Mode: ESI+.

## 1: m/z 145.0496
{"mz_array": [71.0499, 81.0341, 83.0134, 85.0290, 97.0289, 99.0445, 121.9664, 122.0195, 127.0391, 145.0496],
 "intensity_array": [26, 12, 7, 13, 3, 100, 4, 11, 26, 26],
 "assignment": ["C4H7O+ loss of C2H2O3", "C5H5O+ loss of CH2O2 + H2O", "C4H3O2+ loss of C2H6O2", "C4H5O2+ loss of C2H4O2", "", "C5H7O2+ loss of CH2O2", "", "", "C6H7O3+ loss of H2O", "C6H9O4+ precursor"]}
Result: Ion formula C6H9O4+; adduct and structure open. (p = 1.00). RT 411 s.

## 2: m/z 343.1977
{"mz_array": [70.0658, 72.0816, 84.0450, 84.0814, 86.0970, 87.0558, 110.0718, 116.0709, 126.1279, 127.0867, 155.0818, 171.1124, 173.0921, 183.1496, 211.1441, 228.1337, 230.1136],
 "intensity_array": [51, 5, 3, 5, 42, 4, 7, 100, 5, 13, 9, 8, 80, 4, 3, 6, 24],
 "assignment": ["C4H8N+", "C4H10N+", "", "C5H10N+", "C5H12N+", "", "C5H8N3+", "C5H10NO2+", "C8H16N+", "C6H11N2O+", "C7H11N2O2+ loss of C8H16N2O3", "C8H15N2O2+ loss of C7H12N2O3", "C7H13N2O3+ loss of C8H14N2O2", "", "", "", "C9H16N3O4+ loss of C6H11NO"]}
Result: Ion C15H27N4O5+, likely [M+H]+ of C15H26N4O5; structure open. (p = 0.93). RT 413 s.

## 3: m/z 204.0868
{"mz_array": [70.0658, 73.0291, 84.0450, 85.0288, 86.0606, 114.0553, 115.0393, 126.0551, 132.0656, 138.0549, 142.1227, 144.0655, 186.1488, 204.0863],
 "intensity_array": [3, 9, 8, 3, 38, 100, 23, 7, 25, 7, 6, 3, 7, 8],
 "assignment": ["", "C3H5O2+ loss of C5H9NO3", "C4H6NO+ loss of C4H8O4", "", "C4H8NO+ loss of C4H6O4", "C5H8NO2+ loss of C3H6O3", "C5H7O3+ loss of C3H7NO2", "C6H8NO2+ loss of C2H6O3", "C5H10NO3+ loss of C3H4O2", "C7H8NO2+ loss of CH6O3", "", "", "", "C8H14NO5+ precursor"]}
Result: Ion formula C8H14NO5+; adduct and structure open. (p = 1.00). RT 414 s.

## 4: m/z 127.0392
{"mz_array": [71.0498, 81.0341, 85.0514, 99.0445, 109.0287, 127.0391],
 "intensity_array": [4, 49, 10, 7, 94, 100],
 "assignment": ["C4H7O+ loss of C2O2", "C5H5O+ loss of CH2O2", "", "C5H7O2+ loss of CO", "C6H5O2+ loss of H2O", "C6H7O3+ precursor"]}
Result: Ion formula C6H7O3+; adduct and structure open. (p = 1.00). RT 416 s.

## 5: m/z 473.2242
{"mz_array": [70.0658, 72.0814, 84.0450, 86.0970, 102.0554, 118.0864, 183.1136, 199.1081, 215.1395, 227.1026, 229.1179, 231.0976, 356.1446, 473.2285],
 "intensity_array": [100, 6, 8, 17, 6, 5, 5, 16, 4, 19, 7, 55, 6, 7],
 "assignment": ["C4H8N+", "C4H10N+", "C4H6NO+", "C5H12N+", "C4H8NO2+", "C5H12NO2+", "C9H15N2O2+", "C9H15N2O3+", "C10H19N2O3+", "C10H15N2O4+", "C10H17N2O4+", "C9H15N2O5+", "", "C20H33N4O9+ precursor"]}
Result: Ion C20H33N4O9+, likely [M+H]+ of C20H32N4O9; structure open. Class: Polypeptides. (p = 0.96). RT 421 s.
Ranked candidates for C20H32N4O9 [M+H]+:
- CCC(C)C(NC(=O)C(N)CCC(=O)O)C(=O)N1CCCC1C(=O)NC(CC(=O)O)C(=O)O (in silico) 6%
- CC(C)CC(NC(=O)C(N)CCC(=O)O)C(=O)N1CCCC1C(=O)NC(CC(=O)O)C(=O)O (in silico) 4%
- CCC(C)C(N)C(=O)NC(CCC(=O)O)C(=O)N1CCCC1C(=O)NC(CC(=O)O)C(=O)O (in silico) 4%
- other 86%

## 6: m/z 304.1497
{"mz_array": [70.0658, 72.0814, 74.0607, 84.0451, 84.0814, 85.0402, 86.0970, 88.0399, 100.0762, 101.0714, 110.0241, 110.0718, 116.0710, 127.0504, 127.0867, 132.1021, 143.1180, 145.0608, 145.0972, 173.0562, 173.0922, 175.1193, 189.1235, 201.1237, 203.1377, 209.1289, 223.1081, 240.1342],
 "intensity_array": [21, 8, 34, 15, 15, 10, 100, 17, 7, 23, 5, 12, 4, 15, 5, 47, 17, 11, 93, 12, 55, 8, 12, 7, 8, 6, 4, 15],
 "assignment": ["C4H8N+", "C4H10N+", "C3H8NO+", "C4H6NO+", "C5H10N+", "C3H5N2O+", "C5H12N+", "C3H6NO2+", "C5H10NO+", "C4H9N2O+", "C5H4NO2+ loss of C7H18N2O4", "C5H8N3+ loss of C7H14O6", "C5H10NO2+ loss of C7H12N2O4", "C5H7N2O2+ loss of C7H15NO4", "C6H11N2O+ loss of C6H11NO5", "C6H14NO2+ loss of C6H8N2O4", "C7H15N2O+ loss of C5H7NO5", "C5H9N2O3+ loss of C7H13NO3", "C6H13N2O2+ loss of C6H9NO4", "C6H9N2O4+ loss of C6H13NO2", "C7H13N2O3+ loss of C5H9NO3", "", "C8H17N2O3+ loss of C4H5NO3", "C9H17N2O3+ loss of C3H5NO3", "", "C11H17N2O2+ loss of CH5NO4", "C11H15N2O3+ loss of CH7NO3", "C11H18N3O3+ loss of CH2O2 + H2O"]}
Result: Ion C12H22N3O6+, likely [M+H]+ of C12H21N3O6; structure open. (p = 1.00). RT 423 s.

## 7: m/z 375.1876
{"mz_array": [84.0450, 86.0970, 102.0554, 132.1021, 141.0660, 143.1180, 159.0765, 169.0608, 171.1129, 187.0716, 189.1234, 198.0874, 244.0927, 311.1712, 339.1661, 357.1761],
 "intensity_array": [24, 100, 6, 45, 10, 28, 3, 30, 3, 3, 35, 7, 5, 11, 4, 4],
 "assignment": ["C4H6NO+", "C5H12N+", "C4H8NO2+", "C6H14NO2+", "C6H9N2O2+", "C7H15N2O+", "", "C7H9N2O3+", "", "", "C8H17N2O3+ loss of C7H10N2O4", "C8H12N3O3+ loss of C7H15NO4", "C9H14N3O5+ loss of C6H13NO2", "C14H23N4O4+ loss of CH2O2 + H2O", "", ""]}
Result: Ion C15H27N4O7+, likely [M+H]+ of C15H26N4O7; structure open. Class: Polypeptides. (p = 0.99). RT 424 s.
Ranked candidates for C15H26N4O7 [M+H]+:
- CC(C)CC(NC(=O)CNC(=O)CNC(=O)C(N)CCC(=O)O)C(=O)O (in silico) 13%
- CCC(C)C(NC(=O)CNC(=O)CNC(=O)C(N)CCC(=O)O)C(=O)O (in silico) 6%
- other 81%

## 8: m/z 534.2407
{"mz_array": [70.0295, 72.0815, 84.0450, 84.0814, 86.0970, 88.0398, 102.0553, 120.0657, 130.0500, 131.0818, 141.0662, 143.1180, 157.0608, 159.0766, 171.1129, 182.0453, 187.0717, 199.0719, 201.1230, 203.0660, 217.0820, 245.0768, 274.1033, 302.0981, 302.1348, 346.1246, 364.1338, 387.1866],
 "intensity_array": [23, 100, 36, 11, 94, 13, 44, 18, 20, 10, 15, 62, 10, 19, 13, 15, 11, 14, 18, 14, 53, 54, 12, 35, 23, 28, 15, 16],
 "assignment": ["C3H4NO+", "C4H10N+", "C4H6NO+", "C5H10N+", "C5H12N+", "C3H6NO2+", "C4H8NO2+", "C4H10NO3+", "C5H8NO3+", "C5H11N2O2+", "C6H9N2O2+", "C7H15N2O+", "C6H9N2O3+", "C6H11N2O3+", "C8H15N2O2+", "C8H8NO4+", "C7H11N2O4+", "C8H11N2O4+", "C9H17N2O3+", "C7H11N2O5+", "C8H13N2O5+", "C9H13N2O6+", "C10H16N3O6+", "C11H16N3O7+", "C12H20N3O6+", "C13H20N3O8+ loss of C8H16N2O3", "", "C15H31O11+ loss of C6H5N5"]}
Result: Ion C21H36N5O11+, likely [M+H]+ of C21H35N5O11; structure open. Class: Polypeptides. (p = 0.93). RT 424 s.

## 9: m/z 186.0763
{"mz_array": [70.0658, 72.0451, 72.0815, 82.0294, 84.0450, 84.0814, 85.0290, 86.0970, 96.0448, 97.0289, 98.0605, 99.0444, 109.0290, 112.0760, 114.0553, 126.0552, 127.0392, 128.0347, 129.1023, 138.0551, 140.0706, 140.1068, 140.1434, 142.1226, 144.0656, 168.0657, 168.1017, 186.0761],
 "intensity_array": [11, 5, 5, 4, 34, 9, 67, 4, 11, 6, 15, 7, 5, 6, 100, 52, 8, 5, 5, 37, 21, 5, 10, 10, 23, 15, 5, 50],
 "assignment": ["C4H8N+ loss of C4H4O4", "C3H6NO+ loss of C5H6O3", "C4H10N+ loss of C4H2O4", "C4H4NO+ loss of C4H8O3", "C4H6NO+ loss of C4H6O3", "C5H10N+ loss of C3H2O4", "C4H5O2+ loss of C4H7NO2", "C5H12N+ loss of C3O4", "C5H6NO+ loss of C3H6O3", "C5H5O2+ loss of C3H7NO2", "C5H8NO+ loss of C3H4O3", "C5H7O2+ loss of C3H5NO2", "C6H5O2+ loss of C2H7NO2", "C6H10NO+ loss of C2H2O3", "C5H8NO2+ loss of C3H4O2", "C6H8NO2+ loss of C2H4O2", "C6H7O3+ loss of C2H5NO", "C5H6NO3+ loss of C3H6O", "", "C7H8NO2+ loss of CH4O2", "C7H10NO2+ loss of CH2O2", "", "", "", "C6H10NO3+ loss of C2H2O", "C8H10NO3+ loss of H2O", "", "C8H12NO4+ precursor"]}
Result: Ion formula C8H12NO4+; adduct and structure open. (p = 1.00). RT 427 s.

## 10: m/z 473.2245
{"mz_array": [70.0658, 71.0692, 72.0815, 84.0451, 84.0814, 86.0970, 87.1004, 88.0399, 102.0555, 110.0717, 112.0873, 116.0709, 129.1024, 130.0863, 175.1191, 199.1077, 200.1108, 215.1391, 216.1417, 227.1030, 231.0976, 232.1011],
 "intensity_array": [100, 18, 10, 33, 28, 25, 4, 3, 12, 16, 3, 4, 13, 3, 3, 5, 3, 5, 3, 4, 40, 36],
 "assignment": ["C4H8N+", "", "C4H10N+", "C4H6NO+", "C5H10N+", "C5H12N+", "", "", "C4H8NO2+", "C5H8N3+", "", "", "C6H13N2O+", "", "", "C9H15N2O3+", "", "C10H19N2O3+", "", "C10H15N2O4+", "C9H15N2O5+", ""]}
Result: Ion formula C20H33N4O9+; adduct and structure open. Class: Polypeptides. (p = 1.00). RT 428 s.

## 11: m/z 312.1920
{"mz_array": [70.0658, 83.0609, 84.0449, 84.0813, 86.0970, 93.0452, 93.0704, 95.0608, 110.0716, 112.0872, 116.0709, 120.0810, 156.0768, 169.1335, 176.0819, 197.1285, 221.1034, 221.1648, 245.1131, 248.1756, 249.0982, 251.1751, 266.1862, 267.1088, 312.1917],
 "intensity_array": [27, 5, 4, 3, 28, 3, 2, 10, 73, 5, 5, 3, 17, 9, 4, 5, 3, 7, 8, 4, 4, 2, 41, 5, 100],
 "assignment": ["C4H8N+", "C4H7N2+", "C4H6NO+", "C5H10N+", "C5H12N+", "C5H5N2+", "", "C5H7N2+", "C5H8N3+", "C5H10N3+", "C5H10NO2+ loss of C10H16N2O2", "C8H10N+ loss of C7H16N2O4", "C6H10N3O2+ loss of C9H16O2", "", "", "", "", "", "", "C14H22N3O+ loss of CH2O2 + H2O", "", "C14H23N2O2+ loss of CH3NO2", "C14H24N3O2+ loss of CH2O2", "", "C15H26N3O4+ precursor"]}
Result: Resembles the [M+H]+ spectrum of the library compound (CCCCCCCCC(=O)NC(Cc1c[nH]cn1)C(=O)O, m/z 296.1969); the precursor differs by +O. Ion C15H26N3O4+, neutral C15H25N3O4. The formula is firmer than the structure. RT 432 s.

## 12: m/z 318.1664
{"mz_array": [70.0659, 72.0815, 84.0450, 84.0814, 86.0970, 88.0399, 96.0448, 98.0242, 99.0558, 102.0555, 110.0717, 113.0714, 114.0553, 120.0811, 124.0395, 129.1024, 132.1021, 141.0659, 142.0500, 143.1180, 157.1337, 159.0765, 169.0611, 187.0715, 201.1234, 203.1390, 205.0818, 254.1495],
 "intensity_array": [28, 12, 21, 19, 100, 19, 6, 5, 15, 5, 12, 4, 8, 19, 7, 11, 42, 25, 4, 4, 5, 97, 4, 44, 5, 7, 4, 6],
 "assignment": ["C4H8N+", "C4H10N+", "C4H6NO+", "C5H10N+", "C5H12N+", "C3H6NO2+", "C5H6NO+", "C4H4NO2+", "C4H7N2O+", "C4H8NO2+", "C5H8N3+", "C5H9N2O+", "C5H8NO2+", "C8H10N+ loss of C5H14N2O6", "C6H6NO2+ loss of C7H18N2O4", "C6H13N2O+ loss of C7H11NO5", "C6H14NO2+ loss of C7H10N2O4", "C6H9N2O2+ loss of C7H15NO4", "C6H8NO3+ loss of C7H16N2O3", "C7H15N2O+ loss of C6H9NO5", "C8H17N2O+ loss of C5H7NO5", "C6H11N2O3+ loss of C7H13NO3", "C7H9N2O3+ loss of C6H15NO3", "C7H11N2O4+ loss of C6H13NO2", "C9H17N2O3+ loss of C4H7NO3", "C9H19N2O3+ loss of C4H5NO3", "C7H13N2O5+ loss of C6H11NO", "C12H20N3O3+ loss of CH2O2 + H2O"]}
Result: Ion C13H24N3O6+, likely [M+H]+ of C13H23N3O6; structure open. (p = 0.98). RT 433 s.
Ranked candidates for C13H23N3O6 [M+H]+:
- Glu-Gly-Ile, CCC(C)C(NC(=O)CNC(=O)C(N)CCC(=O)O)C(=O)O 9%
- Glu-Gly-Leu, CC(C)CC(NC(=O)CNC(=O)C(N)CCC(=O)O)C(=O)O 4%
- Gly-Glu-Ile, CCC(C)C(NC(=O)C(CCC(=O)O)NC(=O)CN)C(=O)O 4%
- Gly-Glu-Leu, CC(C)CC(NC(=O)C(CCC(=O)O)NC(=O)CN)C(=O)O 3%
- other 80%

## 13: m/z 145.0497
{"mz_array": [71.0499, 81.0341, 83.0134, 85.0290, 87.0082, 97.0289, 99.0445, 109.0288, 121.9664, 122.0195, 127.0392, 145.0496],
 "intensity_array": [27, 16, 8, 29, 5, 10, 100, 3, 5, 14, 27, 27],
 "assignment": ["C4H7O+ loss of C2H2O3", "C5H5O+ loss of CH2O2 + H2O", "C4H3O2+ loss of C2H6O2", "C4H5O2+ loss of C2H4O2", "C3H3O3+ loss of C3H6O", "C5H5O2+ loss of CH4O2", "C5H7O2+ loss of CH2O2", "", "", "", "C6H7O3+ loss of H2O", "C6H9O4+ precursor"]}
Result: Ion formula C6H9O4+; adduct and structure open. (p = 1.00). RT 435 s.

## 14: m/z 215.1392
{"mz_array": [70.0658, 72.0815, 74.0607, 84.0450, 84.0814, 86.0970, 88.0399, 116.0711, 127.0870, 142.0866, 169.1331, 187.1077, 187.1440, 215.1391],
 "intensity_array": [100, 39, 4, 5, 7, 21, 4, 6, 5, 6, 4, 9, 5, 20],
 "assignment": ["C4H8N+ loss of C6H11NO3", "C4H10N+ loss of C6H9NO3", "C3H8NO+ loss of C7H11NO2", "C4H6NO+ loss of C6H13NO2", "C5H10N+ loss of C5H9NO3", "C5H12N+ loss of C5H7NO3", "C3H6NO2+ loss of C7H13NO", "C5H10NO2+ loss of C5H9NO", "C6H11N2O+ loss of C4H8O2", "C7H12NO2+ loss of C3H7NO", "", "C8H15N2O3+ loss of C2H4", "C9H19N2O2+ loss of CO", "C10H19N2O3+ precursor"]}
Result: Ion C10H19N2O3+, likely [M+H]+ of C10H18N2O3; structure open. Class: Carboxylic acids and derivatives. (p = 0.92). RT 438 s.
Ranked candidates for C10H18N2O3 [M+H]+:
- H-Pro-Val-OH, CC(C)C(NC(=O)C1CCCN1)C(=O)O 11%
- other 89%

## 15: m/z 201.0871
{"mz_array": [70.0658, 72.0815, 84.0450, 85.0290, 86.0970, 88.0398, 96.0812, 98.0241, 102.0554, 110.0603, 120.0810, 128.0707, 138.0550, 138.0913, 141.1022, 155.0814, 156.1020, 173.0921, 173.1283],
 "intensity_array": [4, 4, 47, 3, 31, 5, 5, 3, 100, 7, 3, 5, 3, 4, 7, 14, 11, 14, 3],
 "assignment": ["C4H8N+ loss of C4H5NO4", "C4H10N+ loss of C4H3NO4", "C4H6NO+ loss of C4H7NO3", "", "C5H12N+ loss of C3HNO4", "C3H6NO2+ loss of C5H7NO2", "C6H10N+ loss of C2H3NO4", "", "C4H8NO2+ loss of C4H5NO2", "C6H8NO+ loss of C2H5NO3", "", "C6H10NO2+ loss of C2H3NO2", "", "", "", "C7H11N2O2+ loss of CH2O2", "", "C7H13N2O3+ loss of CO", ""]}
Result: Ion formula C8H13N2O4+; adduct and structure open. Class: Carboxylic acids and derivatives. (p = 0.99). RT 439 s.

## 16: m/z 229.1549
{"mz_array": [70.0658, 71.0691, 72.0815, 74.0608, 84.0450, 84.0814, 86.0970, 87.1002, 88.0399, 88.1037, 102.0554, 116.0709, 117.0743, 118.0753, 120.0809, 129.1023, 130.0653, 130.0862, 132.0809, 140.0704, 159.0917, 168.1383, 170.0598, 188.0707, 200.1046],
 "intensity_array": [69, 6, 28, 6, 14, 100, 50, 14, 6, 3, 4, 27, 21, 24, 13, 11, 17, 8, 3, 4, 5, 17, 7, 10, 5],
 "assignment": ["C4H8N+ loss of C7H13NO3", "", "C4H10N+ loss of C7H11NO3", "C3H8NO+ loss of C8H13NO2", "C4H6NO+ loss of C7H15NO2", "C5H10N+ loss of C6H11NO3", "C5H12N+ loss of C6H9NO3", "", "C3H6NO2+ loss of C8H15NO", "", "C4H8NO2+ loss of C7H13NO", "C5H10NO2+ loss of C6H11NO", "", "", "C8H10N+ loss of C3H11NO3", "C6H13N2O+ loss of C5H8O2", "C9H8N+ loss of C2H13NO3", "C6H12NO2+ loss of C5H9NO", "", "C7H10NO2+ loss of C4H11NO", "C10H11N2+ loss of CH10O3", "C10H18NO+ loss of CH3NO2", "", "", ""]}
Result: Ion C11H21N2O3+, likely [M+H]+ of C11H20N2O3; structure open. Class: Carboxylic acids and derivatives. (p = 0.93). RT 440 s.

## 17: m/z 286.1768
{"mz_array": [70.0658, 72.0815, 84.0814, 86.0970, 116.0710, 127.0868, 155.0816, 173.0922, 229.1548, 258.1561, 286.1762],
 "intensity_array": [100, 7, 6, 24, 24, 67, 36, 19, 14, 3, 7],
 "assignment": ["C4H8N+", "C4H10N+", "C5H10N+", "C5H12N+", "C5H10NO2+ loss of C8H14N2O2", "C6H11N2O+ loss of C7H13NO3", "C7H11N2O2+ loss of C6H13NO2", "C7H13N2O3+ loss of C6H11NO", "C11H21N2O3+ loss of C2H3NO", "", "C13H24N3O4+ precursor"]}
Result: Ion C13H24N3O4+, likely [M+H]+ of C13H23N3O4; structure open. (p = 0.99). RT 447 s.
Ranked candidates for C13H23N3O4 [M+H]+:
- Gly-Pro-Ile, CCC(C)C(NC(=O)C1CCCN1C(=O)CN)C(=O)O 16%
- Gly-Pro-Leu, CC(C)CC(NC(=O)C1CCCN1C(=O)CN)C(=O)O 10%
- other 74%

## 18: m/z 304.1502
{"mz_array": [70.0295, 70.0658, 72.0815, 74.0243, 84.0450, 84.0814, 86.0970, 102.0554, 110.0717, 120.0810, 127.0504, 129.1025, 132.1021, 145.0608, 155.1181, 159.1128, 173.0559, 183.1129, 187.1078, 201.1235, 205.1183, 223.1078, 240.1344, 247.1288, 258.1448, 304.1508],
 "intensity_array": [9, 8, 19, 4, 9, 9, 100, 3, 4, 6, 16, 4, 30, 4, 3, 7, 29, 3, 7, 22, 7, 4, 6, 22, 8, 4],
 "assignment": ["C3H4NO+", "C4H8N+", "C4H10N+", "", "C4H6NO+", "C5H10N+", "C5H12N+", "", "C5H8N3+ loss of C7H14O6", "C8H10N+ loss of C4H12N2O6", "C5H7N2O2+ loss of C7H15NO4", "", "C6H14NO2+ loss of C6H8N2O4", "C5H9N2O3+ loss of C7H13NO3", "", "C7H15N2O2+ loss of C5H7NO4", "C6H9N2O4+ loss of C6H13NO2", "", "C8H15N2O3+ loss of C4H7NO3", "C9H17N2O3+ loss of C3H5NO3", "C8H17N2O4+ loss of C4H5NO2", "C11H15N2O3+ loss of CH7NO3", "C11H18N3O3+ loss of CH2O2 + H2O", "C10H19N2O5+ loss of C2H3NO", "C11H20N3O4+ loss of CH2O2", "C12H22N3O6+ precursor"]}
Result: Ion C12H22N3O6+, likely [M+H]+ of C12H21N3O6; structure open. (p = 0.94). RT 448 s.
Ranked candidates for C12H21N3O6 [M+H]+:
- Asp-Gly-Ile, CCC(C)C(NC(=O)CNC(=O)C(N)CC(=O)O)C(=O)O 6%
- Asp-Gly-Leu, CC(C)CC(NC(=O)CNC(=O)C(N)CC(=O)O)C(=O)O 5%
- Gly-Asp-Ile, CCC(C)C(NC(=O)C(CC(=O)O)NC(=O)CN)C(=O)O 3%
- other 86%

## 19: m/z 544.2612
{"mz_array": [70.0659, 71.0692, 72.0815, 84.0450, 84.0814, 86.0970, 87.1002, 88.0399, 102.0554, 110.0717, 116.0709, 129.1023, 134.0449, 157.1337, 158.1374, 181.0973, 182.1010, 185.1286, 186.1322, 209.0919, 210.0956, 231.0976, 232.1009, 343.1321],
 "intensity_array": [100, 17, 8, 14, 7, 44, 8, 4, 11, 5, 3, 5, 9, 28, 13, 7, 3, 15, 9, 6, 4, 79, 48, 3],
 "assignment": ["C4H8N+", "", "C4H10N+", "C4H6NO+", "C5H10N+", "C5H12N+", "", "", "C4H8NO2+", "C5H8N3+", "", "C6H13N2O+", "C4H8NO4+", "C8H17N2O+", "", "C9H13N2O2+", "", "C9H17N2O2+", "", "C10H13N2O3+", "", "C9H15N2O5+", "C16H12N2+•", ""]}
Result: Ion C23H38N5O10+, likely [M+H]+ of C23H37N5O10; structure open. Class: Polypeptides. (p = 0.98). RT 452 s.

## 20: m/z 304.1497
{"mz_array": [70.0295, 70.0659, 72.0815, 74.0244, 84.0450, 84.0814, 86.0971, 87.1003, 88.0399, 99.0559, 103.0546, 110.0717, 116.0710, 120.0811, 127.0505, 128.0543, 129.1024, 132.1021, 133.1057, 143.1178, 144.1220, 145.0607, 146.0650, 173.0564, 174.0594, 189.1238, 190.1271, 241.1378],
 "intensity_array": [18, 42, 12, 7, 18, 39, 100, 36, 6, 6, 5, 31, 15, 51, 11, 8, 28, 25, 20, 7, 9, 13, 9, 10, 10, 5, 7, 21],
 "assignment": ["C3H4NO+", "C4H8N+", "C4H10N+", "C2H4NO2+", "C4H6NO+", "C5H10N+", "C5H12N+", "", "C3H6NO2+", "C4H7N2O+", "C8H7+", "C5H8N3+ loss of C7H14O6", "C5H10NO2+ loss of C7H12N2O4", "C8H10N+ loss of C4H12N2O6", "C5H7N2O2+ loss of C7H15NO4", "", "C6H13N2O+ loss of C6H9NO5", "C6H14NO2+ loss of C6H8N2O4", "", "C7H15N2O+ loss of C5H7NO5", "", "C5H9N2O3+ loss of C7H13NO3", "", "C6H9N2O4+ loss of C6H13NO2", "", "C8H17N2O3+ loss of C4H5NO3", "", ""]}
Result: Ion C12H22N3O6+, likely [M+H]+ of C12H21N3O6; structure open. (p = 0.95). RT 455 s.

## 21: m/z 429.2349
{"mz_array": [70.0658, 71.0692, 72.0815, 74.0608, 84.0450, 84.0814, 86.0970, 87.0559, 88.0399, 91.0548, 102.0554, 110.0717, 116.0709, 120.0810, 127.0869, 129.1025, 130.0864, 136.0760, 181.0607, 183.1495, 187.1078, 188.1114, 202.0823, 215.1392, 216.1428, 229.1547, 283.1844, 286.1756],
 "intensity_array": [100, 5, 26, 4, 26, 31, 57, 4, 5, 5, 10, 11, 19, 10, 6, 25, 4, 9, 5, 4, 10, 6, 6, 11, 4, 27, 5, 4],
 "assignment": ["C4H8N+", "", "C4H10N+", "C3H8NO+", "C4H6NO+", "C5H10N+", "C5H12N+", "C3H7N2O+", "C3H6NO2+", "C7H7+", "C4H8NO2+", "C5H8N3+", "C5H10NO2+", "C8H10N+", "C6H11N2O+", "C6H13N2O+", "C6H12NO2+", "C8H10NO+", "C8H9N2O3+", "C10H19N2O+", "C8H15N2O3+", "", "C7H12N3O4+", "C10H19N2O3+", "", "C11H21N2O3+", "", ""]}
Result: Ion C19H33N4O7+, likely [M+H]+ of C19H32N4O7; structure open. (p = 0.94). RT 455 s.

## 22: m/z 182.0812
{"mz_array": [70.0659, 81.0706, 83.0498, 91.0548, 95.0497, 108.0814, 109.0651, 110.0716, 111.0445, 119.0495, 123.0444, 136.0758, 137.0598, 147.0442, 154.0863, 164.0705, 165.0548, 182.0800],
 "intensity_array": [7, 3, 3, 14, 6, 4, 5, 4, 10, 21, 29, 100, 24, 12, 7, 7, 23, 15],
 "assignment": ["", "", "", "C7H7+ loss of C2H5NO3", "C6H7O+ loss of C3H5NO2", "", "", "", "", "C8H7O+ loss of CH5NO2", "C7H7O2+ loss of C2H5NO", "C8H10NO+ loss of CH2O2", "", "C9H7O2+ loss of H2O + NH3", "", "", "C9H9O3+ loss of NH3", "C9H12NO3+ precursor"]}
Result: Formula C9H11NO3, ion [M+H]+. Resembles Tyrosine (c1cc(CC(N)C(=O)O)ccc1O) but not peak for peak; possibly an isomer. Compound class: Organic acids and derivatives / Carboxylic acids and derivatives. RT 460 s.

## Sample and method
Organism or sample type: Streptomyces clavuligerus
Instrument: Q Exactive
Medium: SY
Extract: PBS
Genotype: wild type
Dataset: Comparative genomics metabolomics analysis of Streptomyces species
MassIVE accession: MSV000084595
